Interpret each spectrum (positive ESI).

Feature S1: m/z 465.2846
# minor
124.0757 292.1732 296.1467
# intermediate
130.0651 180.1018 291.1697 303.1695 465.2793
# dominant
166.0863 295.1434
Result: No annotation. Observed at 4.8 min.

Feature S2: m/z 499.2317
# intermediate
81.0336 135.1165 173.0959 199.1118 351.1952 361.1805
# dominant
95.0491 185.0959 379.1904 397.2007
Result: Ion formula C28H35O8+; adduct and structure open. Estimated probability 0.99. Observed at 4.8 min.
Peak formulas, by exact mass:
81.0336 C5H5O+
95.0491 C6H7O+
135.1165 C10H15+
173.0959 C12H13O+
185.0959 C13H13O+
199.1118 C14H15O+
351.1952 C23H27O3+
361.1805 C24H25O3+
379.1904 C24H27O4+
397.2007 C24H29O5+

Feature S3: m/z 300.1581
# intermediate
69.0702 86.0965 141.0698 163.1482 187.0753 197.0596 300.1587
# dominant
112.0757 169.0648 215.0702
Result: Likely formula C18H21NO3 ([M+H]+, ion C18H22NO3+). Estimated probability 0.97. Observed at 4.8 min.
Peak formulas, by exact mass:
69.0702 C5H9+
86.0965 C5H12N+
112.0757 C6H10NO+
141.0698 C11H9+
163.1482 C12H19+
169.0648 C12H9O+
187.0753 C12H11O2+
197.0596 C13H9O2+
215.0702 C13H11O3+ loss of C5H11N
300.1587 C18H22NO3+ precursor
Candidates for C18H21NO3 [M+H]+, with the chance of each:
O=C(C=CC=CC=Cc1ccc(O)c(O)c1)N1CCCCC1: 0.45
O=C(CC=CC=Cc1ccc2c(c1)OCO2)N1CCCCC1: 0.09
something else: 0.46

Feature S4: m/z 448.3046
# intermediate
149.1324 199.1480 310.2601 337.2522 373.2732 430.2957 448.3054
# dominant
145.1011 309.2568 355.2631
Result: Ion formula C26H42NO5+; adduct and structure open. Estimated probability 1.00. Observed at 4.8 min.
Peak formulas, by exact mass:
145.1011 C11H13+
149.1324 C11H17+
199.1480 C15H19+
309.2568 C23H33+
337.2522 C24H33O+
355.2631 C24H35O2+ loss of C2H7NO3
373.2732 C24H37O3+ loss of C2H5NO2
430.2957 C26H40NO4+ loss of H2O
448.3054 C26H42NO5+ precursor

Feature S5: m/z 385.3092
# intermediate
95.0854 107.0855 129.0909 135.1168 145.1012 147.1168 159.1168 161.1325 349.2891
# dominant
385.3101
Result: Ion formula C26H41O2+; adduct and structure open. Class: Steroids and steroid derivatives. Estimated probability 1.00. Observed at 4.8 min.
Peak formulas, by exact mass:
95.0854 C7H11+
107.0855 C8H11+
129.0909 C7H13O2+
135.1168 C10H15+
145.1012 C11H13+
147.1168 C11H15+
159.1168 C12H15+
161.1325 C12H17+
349.2891 C26H37+ loss of 2 H2O
385.3101 C26H41O2+ precursor

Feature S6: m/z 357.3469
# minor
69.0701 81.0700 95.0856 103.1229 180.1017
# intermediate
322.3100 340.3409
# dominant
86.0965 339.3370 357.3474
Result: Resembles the [M+H]+ spectrum of 3-hydroxytetradecanoyl cadaverine (CCCCCCCCCCCC(O)CC(=O)NCCCCCN, m/z 329.3163); the precursor differs by +C2H4. Formula C21H44N2O2, [M+H]+. Reads as C2H4 more (chain two carbons longer, or two methyls). The link is tentative. Observed at 4.8 min.
Peak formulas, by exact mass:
69.0701 C5H9+
81.0700 C6H9+
86.0965 C5H12N+
103.1229 C5H15N2+
322.3100 C21H40NO+ loss of H2O + NH3
339.3370 C21H43N2O+ loss of H2O
357.3474 C21H45N2O2+ precursor

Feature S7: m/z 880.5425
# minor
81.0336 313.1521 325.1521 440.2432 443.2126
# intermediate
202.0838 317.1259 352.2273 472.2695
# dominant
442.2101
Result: Unknown. Observed at 4.9 min.

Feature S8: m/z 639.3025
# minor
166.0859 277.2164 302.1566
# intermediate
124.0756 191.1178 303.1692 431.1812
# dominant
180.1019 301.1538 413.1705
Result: Unknown. Observed at 4.9 min.

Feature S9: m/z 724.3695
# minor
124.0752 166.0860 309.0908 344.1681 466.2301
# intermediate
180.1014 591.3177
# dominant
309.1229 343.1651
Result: Unassigned. Observed at 4.9 min.

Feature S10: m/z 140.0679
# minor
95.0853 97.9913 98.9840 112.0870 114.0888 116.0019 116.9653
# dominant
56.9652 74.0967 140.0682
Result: Unknown. Observed at 4.9 min.

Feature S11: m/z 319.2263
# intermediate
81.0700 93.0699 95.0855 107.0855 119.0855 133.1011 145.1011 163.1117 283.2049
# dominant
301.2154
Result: Ion formula C20H31O3+; adduct and structure open. Estimated probability 1.00. Observed at 4.9 min.
Peak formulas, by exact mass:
81.0700 C6H9+
93.0699 C7H9+
95.0855 C7H11+
107.0855 C8H11+
119.0855 C9H11+
133.1011 C10H13+
145.1011 C11H13+
163.1117 C11H15O+
283.2049 C20H27O+ loss of 2 H2O
301.2154 C20H29O2+ loss of H2O

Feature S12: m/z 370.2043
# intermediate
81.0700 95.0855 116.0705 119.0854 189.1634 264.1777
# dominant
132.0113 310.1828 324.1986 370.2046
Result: Likely formula C19H31NO4S ([M+H]+, ion C19H32NO4S+). Estimated probability 0.88. Observed at 4.9 min.
Peak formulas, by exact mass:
81.0700 C6H9+
95.0855 C7H11+
116.0705 C5H10NO2+
119.0854 C9H11+
132.0113 C4H6NO2S+
189.1634 C14H21+
264.1777 C16H26NS+
310.1828 C17H28NO2S+ loss of C2H4O2
324.1986 C18H30NO2S+ loss of CH2O2
370.2046 C19H32NO4S+ precursor

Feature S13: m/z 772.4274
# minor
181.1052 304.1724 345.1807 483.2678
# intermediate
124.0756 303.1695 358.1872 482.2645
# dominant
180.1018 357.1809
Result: Unknown. Observed at 5.0 min.

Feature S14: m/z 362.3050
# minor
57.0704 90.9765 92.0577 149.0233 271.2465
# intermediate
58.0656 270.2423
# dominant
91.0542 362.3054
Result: Ion formula C23H40NO2+; adduct and structure open. Estimated probability 1.00. Observed at 5.0 min.
Peak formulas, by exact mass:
58.0656 C3H8N+
91.0542 C7H7+
270.2423 C16H32NO2+ loss of C7H8
362.3054 C23H40NO2+ precursor

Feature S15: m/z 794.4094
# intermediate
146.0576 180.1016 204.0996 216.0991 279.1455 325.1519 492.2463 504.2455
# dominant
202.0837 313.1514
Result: No confident match or formula. Observed at 5.0 min.

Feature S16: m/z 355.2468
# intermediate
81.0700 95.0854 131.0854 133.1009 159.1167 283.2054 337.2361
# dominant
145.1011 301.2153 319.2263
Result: Ion formula C20H35O5+; adduct and structure open. Estimated probability 1.00. Observed at 5.0 min.
Peak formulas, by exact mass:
81.0700 C6H9+
95.0854 C7H11+
131.0854 C10H11+
133.1009 C10H13+
145.1011 C11H13+
159.1167 C12H15+
283.2054 C20H27O+ loss of H8O4
301.2153 C20H29O2+ loss of 3 H2O
319.2263 C20H31O3+ loss of 2 H2O
337.2361 C20H33O4+ loss of H2O
Candidates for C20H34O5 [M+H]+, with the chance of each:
CC1CCC2(CO)C(C(=O)O)=CCCC2C1(C)CCC(CO)CCO: 0.06
dinoprost, CCCCCC(O)C=CC1C(O)CC(O)C1CC=CCCCC(=O)O: 0.05
something else: 0.89

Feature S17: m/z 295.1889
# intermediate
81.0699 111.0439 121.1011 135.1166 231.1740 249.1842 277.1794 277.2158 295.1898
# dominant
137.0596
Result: Likely formula C17H26O4 ([M+H]+, ion C17H27O4+). Estimated probability 0.81. Observed at 5.0 min.
Peak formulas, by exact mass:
81.0699 C6H9+
111.0439 C6H7O2+
121.1011 C9H13+
135.1166 C10H15+
137.0596 C8H9O2+
231.1740 C16H23O+ loss of CH2O2 + H2O
249.1842 C16H25O2+ loss of CH2O2
277.1794 C17H25O3+ loss of H2O
295.1898 C17H27O4+ precursor

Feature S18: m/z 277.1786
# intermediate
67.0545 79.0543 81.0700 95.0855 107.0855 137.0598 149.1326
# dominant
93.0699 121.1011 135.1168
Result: Ion formula C17H25O3+; adduct and structure open. Estimated probability 1.00. Observed at 5.0 min.
Peak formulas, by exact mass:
67.0545 C5H7+
79.0543 C6H7+
81.0700 C6H9+
93.0699 C7H9+
95.0855 C7H11+
107.0855 C8H11+
121.1011 C9H13+
135.1168 C10H15+
137.0598 C8H9O2+
149.1326 C11H17+

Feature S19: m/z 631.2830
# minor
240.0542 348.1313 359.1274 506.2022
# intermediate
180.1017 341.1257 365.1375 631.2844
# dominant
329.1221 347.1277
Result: Unassigned. Observed at 5.1 min.

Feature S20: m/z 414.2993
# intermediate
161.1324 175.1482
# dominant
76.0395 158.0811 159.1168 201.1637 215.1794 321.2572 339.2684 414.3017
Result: Ion formula C26H40NO3+; adduct and structure open. May be an in-source fragment. Estimated probability 1.00. Observed at 5.1 min.
Peak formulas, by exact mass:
76.0395 C2H6NO2+
158.0811 C7H12NO3+
159.1168 C12H15+
161.1324 C12H17+
175.1482 C13H19+
201.1637 C15H21+
215.1794 C16H23+
321.2572 C24H33+ loss of C2H7NO3
339.2684 C24H35O+ loss of C2H5NO2
414.3017 C26H40NO3+ precursor

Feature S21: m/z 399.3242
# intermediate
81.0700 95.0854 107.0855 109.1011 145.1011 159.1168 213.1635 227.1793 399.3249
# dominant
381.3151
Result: Level 3: related to the [M+H]+ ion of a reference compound, CC(C)CCCC(C)C1CCC2C3CC4OC45CC(O)CCC5(C)C3CCC12C, with -H4 (-4.0313 Da). Likely C27H42O2, observed as [M+H]+. Suggests four fewer hydrogens (two more double bonds or rings). The link is tentative. Observed at 5.1 min.
Peak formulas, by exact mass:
81.0700 C6H9+
95.0854 C7H11+
107.0855 C8H11+
109.1011 C8H13+
145.1011 C11H13+
159.1168 C12H15+
213.1635 C16H21+
227.1793 C17H23+
381.3151 C27H41O+ loss of H2O
399.3249 C27H43O2+ precursor

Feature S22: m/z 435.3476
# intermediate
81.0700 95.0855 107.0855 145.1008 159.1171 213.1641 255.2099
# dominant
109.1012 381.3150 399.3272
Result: Ion formula C27H47O4+; adduct and structure open. Estimated probability 1.00. Observed at 5.1 min.
Peak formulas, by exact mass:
81.0700 C6H9+
95.0855 C7H11+
107.0855 C8H11+
109.1012 C8H13+
145.1008 C11H13+
159.1171 C12H15+
213.1641 C16H21+
381.3150 C27H41O+ loss of 3 H2O
399.3272 C27H43O2+ loss of 2 H2O

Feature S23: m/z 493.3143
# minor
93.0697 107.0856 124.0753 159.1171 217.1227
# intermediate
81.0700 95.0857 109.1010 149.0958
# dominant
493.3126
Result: Level 4: C28H45O7+. Observed at 5.1 min.
Peak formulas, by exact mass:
81.0700 C6H9+
93.0697 C7H9+
95.0857 C7H11+
107.0856 C8H11+
109.1010 C8H13+
149.0958 C10H13O+
159.1171 C12H15+
217.1227 C14H17O2+
493.3126 C28H45O7+ precursor

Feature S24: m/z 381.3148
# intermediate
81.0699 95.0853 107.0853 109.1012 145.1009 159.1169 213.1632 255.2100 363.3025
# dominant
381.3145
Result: Ion formula C27H41O+; adduct and structure open. May be an in-source fragment. Estimated probability 1.00. Observed at 5.1 min.
Peak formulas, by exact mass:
81.0699 C6H9+
95.0853 C7H11+
107.0853 C8H11+
109.1012 C8H13+
145.1009 C11H13+
159.1169 C12H15+
213.1632 C16H21+
255.2100 C19H27+
381.3145 C27H41O+ precursor

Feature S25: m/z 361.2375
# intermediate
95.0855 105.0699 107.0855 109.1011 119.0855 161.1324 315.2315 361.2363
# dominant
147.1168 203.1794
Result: Ion formula C22H33O4+; adduct and structure open. Estimated probability 0.99. Observed at 5.1 min.
Peak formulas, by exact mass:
95.0855 C7H11+
105.0699 C8H9+
107.0855 C8H11+
109.1011 C8H13+
119.0855 C9H11+
147.1168 C11H15+
161.1324 C12H17+
203.1794 C15H23+
315.2315 C21H31O2+ loss of CH2O2
361.2363 C22H33O4+ precursor

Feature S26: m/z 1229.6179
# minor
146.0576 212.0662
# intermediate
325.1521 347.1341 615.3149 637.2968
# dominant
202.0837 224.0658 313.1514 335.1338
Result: Unassigned. Observed at 5.1 min.

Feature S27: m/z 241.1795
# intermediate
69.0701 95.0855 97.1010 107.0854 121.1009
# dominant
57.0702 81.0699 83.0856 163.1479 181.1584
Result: Ion formula C14H25O3+; adduct and structure open. Estimated probability 1.00. Observed at 5.2 min.
Peak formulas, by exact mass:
57.0702 C4H9+
69.0701 C5H9+
81.0699 C6H9+
83.0856 C6H11+
95.0855 C7H11+
97.1010 C7H13+
107.0854 C8H11+
121.1009 C9H13+
163.1479 C12H19+ loss of C2H6O3
181.1584 C12H21O+ loss of C2H4O2

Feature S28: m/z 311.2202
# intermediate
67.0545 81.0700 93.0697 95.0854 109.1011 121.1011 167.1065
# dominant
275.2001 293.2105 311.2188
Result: Not annotated. Observed at 5.2 min.

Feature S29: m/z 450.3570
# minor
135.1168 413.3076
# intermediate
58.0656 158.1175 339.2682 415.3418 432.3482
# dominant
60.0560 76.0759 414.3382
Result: Ion formula C27H48NO4+; adduct and structure open. Estimated probability 1.00. Observed at 5.2 min.
Peak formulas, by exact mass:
58.0656 C3H8N+
76.0759 C3H10NO+
135.1168 C10H15+
158.1175 C8H16NO2+
339.2682 C24H35O+
414.3382 C27H44NO2+ loss of 2 H2O
432.3482 C27H46NO3+ loss of H2O

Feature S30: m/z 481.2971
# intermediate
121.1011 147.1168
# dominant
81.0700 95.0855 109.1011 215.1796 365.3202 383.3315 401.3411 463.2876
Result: Ion formula C27H45O5S+; adduct and structure open. Estimated probability 0.97. Observed at 5.2 min.
Peak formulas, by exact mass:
81.0700 C6H9+
95.0855 C7H11+
109.1011 C8H13+
121.1011 C9H13+
147.1168 C11H15+
215.1796 C16H23+
383.3315 C27H43O+ loss of H2O4S
401.3411 C27H45O2+ loss of SO3
463.2876 C27H43O4S+ loss of H2O

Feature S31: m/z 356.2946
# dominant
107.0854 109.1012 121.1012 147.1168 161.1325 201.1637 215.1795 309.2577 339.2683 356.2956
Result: Formula C24H37NO ([M+H]+), rings plus double bonds: 7. No structure assigned. Observed at 5.2 min.
Peak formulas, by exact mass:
107.0854 C8H11+
109.1012 C8H13+
121.1012 C9H13+
147.1168 C11H15+
161.1325 C12H17+
201.1637 C15H21+
215.1795 C16H23+
309.2577 C23H33+ loss of CH5NO
339.2683 C24H35O+ loss of NH3
356.2956 C24H38NO+ precursor

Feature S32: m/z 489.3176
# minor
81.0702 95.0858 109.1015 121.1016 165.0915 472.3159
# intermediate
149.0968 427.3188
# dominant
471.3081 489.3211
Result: Likely formula C27H46O6 ([M+Na]+, ion C27H46NaO6+). Estimated probability 0.95. Observed at 5.3 min.
Peak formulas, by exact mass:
81.0702 C6H9+
95.0858 C7H11+
109.1015 C8H13+
121.1016 C9H13+
149.0968 C10H13O+
165.0915 C10H13O2+
427.3188 C26H44NaO3+ loss of CH2O3
471.3081 C27H44NaO5+ loss of H2O
472.3159 C27H45NaO5+•
489.3211 C27H46NaO6+ precursor

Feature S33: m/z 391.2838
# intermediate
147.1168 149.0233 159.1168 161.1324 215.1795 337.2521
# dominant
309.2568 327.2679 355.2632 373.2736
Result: Level 2: 12-Ketolithocholic acid | C24H38O4 | [M+H]+ | CC(CCC(=O)O)C1CCC2C3CCC4CC(O)CCC4(C)C3CC(=O)C12C. Observed at 5.3 min.
Peak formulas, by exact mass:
147.1168 C11H15+
159.1168 C12H15+
161.1324 C12H17+
215.1795 C16H23+
309.2568 C23H33+ loss of CH6O4
327.2679 C23H35O+ loss of CH2O2 + H2O
337.2521 C24H33O+ loss of 3 H2O
355.2632 C24H35O2+ loss of 2 H2O
373.2736 C24H37O3+ loss of H2O

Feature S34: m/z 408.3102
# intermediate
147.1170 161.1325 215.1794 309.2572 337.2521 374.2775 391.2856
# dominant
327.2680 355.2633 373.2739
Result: Ion formula C24H42NO4+; adduct and structure open. Class: Steroids and steroid derivatives. Estimated probability 1.00. Observed at 5.3 min.
Peak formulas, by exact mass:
147.1170 C11H15+
161.1325 C12H17+
215.1794 C16H23+
309.2572 C23H33+ loss of CH9NO4
327.2680 C23H35O+ loss of CH7NO3
337.2521 C24H33O+ loss of H9NO3
355.2633 C24H35O2+ loss of 2 H2O + NH3
373.2739 C24H37O3+ loss of H2O + NH3
391.2856 C24H39O4+ loss of NH3

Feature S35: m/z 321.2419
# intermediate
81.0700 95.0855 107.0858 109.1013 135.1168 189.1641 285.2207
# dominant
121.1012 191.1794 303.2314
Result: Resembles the [M+H]+ spectrum of Sclareolide (CC1(C)CCCC2(C)C1CCC1(C)OC(=O)CC12, m/z 251.2006); the precursor differs by +C4H6O. Likely C20H32O3, observed as [M+H]+. The formula is firmer than the structure. Observed at 5.3 min.
Peak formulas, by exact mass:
81.0700 C6H9+
95.0855 C7H11+
107.0858 C8H11+
109.1013 C8H13+
121.1012 C9H13+
135.1168 C10H15+
189.1641 C14H21+
191.1794 C14H23+
285.2207 C20H29O+ loss of 2 H2O
303.2314 C20H31O2+ loss of H2O

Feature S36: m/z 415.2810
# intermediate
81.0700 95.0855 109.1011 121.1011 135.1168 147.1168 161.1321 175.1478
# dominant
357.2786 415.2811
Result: Level 3: C24H40O4 | [M+Na]+ | ChenoDeoxyCholic acid or isomer | C12(C)CCC(O)CC1CC(O)C1C2CCC2(C)C(C(C)CCC(=O)O)CCC12 The isomer CC(CCC(=O)O)C1CCC2C3CCC4C(O)C(O)CCC4(C)C3CCC12C fits about as well. Observed at 5.4 min.
Peak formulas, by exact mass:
95.0855 C7H11+
109.1011 C8H13+
121.1011 C9H13+
135.1168 C10H15+
147.1168 C11H15+
161.1321 C12H17+
175.1478 C13H19+
357.2786 C24H37O2+ loss of H3NaO2
415.2811 C24H40NaO4+ precursor

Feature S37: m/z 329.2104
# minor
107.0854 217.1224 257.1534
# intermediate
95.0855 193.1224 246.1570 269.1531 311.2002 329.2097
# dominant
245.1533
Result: Ion formula C21H29O3+; adduct and structure open. Estimated probability 1.00. Observed at 5.4 min.
Peak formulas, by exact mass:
95.0855 C7H11+
107.0854 C8H11+
193.1224 C12H17O2+
217.1224 C14H17O2+
245.1533 C16H21O2+ loss of C5H8O
257.1534 C17H21O2+ loss of C4H8O
269.1531 C18H21O2+ loss of C3H8O
311.2002 C21H27O2+ loss of H2O
329.2097 C21H29O3+ precursor

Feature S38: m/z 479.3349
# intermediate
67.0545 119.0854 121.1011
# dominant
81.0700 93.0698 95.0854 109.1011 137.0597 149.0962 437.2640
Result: Likely formula C28H46O6 ([M+H]+, ion C28H47O6+). Estimated probability 0.82. Observed at 5.4 min.
Peak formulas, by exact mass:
67.0545 C5H7+
81.0700 C6H9+
93.0698 C7H9+
95.0854 C7H11+
109.1011 C8H13+
119.0854 C9H11+
121.1011 C9H13+
137.0597 C8H9O2+
149.0962 C10H13O+

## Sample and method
Source: Homo sapiens
MS platform: Q Exactive
Study design: Human stool samples were stored either dry or in buffer to optimise fecal metabolomics sample handling. Paired samples from the same specimens were compared between the two storage conditions, alongside blanks, washes and standard mixes.
Run details: material: stool; treatment: stored dry (no buffer); method: C18 RP UHPLC positive, Q Exactive
Title: Neurogerm Core buffer-stored samples.
